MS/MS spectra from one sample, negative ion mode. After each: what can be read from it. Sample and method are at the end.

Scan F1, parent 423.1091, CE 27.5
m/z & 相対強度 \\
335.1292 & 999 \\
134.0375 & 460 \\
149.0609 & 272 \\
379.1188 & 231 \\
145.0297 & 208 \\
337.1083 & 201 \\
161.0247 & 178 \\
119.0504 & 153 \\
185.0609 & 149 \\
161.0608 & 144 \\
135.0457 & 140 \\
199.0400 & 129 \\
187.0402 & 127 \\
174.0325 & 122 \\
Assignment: Likely formula C23H20O8 ([M-H]-, ion C23H19O8-).
Annotated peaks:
- 379.1188: C22H19O6- loss of CO2
- 337.1083: C20H17O5- loss of C3H2O3
- 335.1292: C21H19O4- loss of C2O4
- 199.0400: C12H7O3-
- 187.0402: C11H7O3-
- 185.0609: C12H9O2-
- 174.0325: C10H6O3-•
- 161.0608: C10H9O2-
- 161.0247: C9H5O3-
- 149.0609: C9H9O2-
- 145.0297: C9H5O2-
- 135.0457: C8H7O2-
- 134.0375: C8H6O2-•
- 119.0504: C8H7O-

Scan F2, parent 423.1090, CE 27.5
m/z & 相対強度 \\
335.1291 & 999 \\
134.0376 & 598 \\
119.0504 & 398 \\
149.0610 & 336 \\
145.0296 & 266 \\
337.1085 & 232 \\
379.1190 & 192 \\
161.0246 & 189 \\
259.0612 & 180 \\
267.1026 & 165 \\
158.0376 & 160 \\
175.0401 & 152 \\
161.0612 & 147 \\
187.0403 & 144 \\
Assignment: Likely formula C23H20O8 ([M-H]-, ion C23H19O8-).
Annotated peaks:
- 379.1190: C22H19O6- loss of CO2
- 337.1085: C20H17O5- loss of C3H2O3
- 335.1291: C21H19O4- loss of C2O4
- 267.1026: C17H15O3-
- 259.0612: C14H11O5-
- 187.0403: C11H7O3-
- 175.0401: C10H7O3-
- 161.0612: C10H9O2-
- 161.0246: C9H5O3-
- 158.0376: C10H6O2-•
- 149.0610: C9H9O2-
- 145.0296: C9H5O2-
- 134.0376: C8H6O2-•
- 119.0504: C8H7O-

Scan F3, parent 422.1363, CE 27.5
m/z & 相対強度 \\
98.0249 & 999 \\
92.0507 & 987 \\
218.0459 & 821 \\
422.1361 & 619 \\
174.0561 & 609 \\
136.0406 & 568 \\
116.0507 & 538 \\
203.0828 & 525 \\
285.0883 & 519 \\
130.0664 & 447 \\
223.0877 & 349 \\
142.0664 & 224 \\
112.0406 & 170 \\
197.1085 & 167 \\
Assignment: Tentative composition C22H20N3O6-.
Annotated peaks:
- 422.1361: C22H20N3O6- (precursor)
- 285.0883: C15H13N2O4-
- 223.0877: C14H11N2O-
- 218.0459: C11H8NO4-
- 203.0828: C11H11N2O2-
- 197.1085: C13H13N2-
- 174.0561: C10H8NO2-
- 142.0664: C10H8N-
- 136.0406: C7H6NO2-
- 130.0664: C9H8N-
- 116.0507: C8H6N-
- 112.0406: C5H6NO2-
- 98.0249: C4H4NO2-
- 92.0507: C6H6N-

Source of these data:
Species named by the depositors: Persicaria chinensis
MS platform: Q Exactive
Project: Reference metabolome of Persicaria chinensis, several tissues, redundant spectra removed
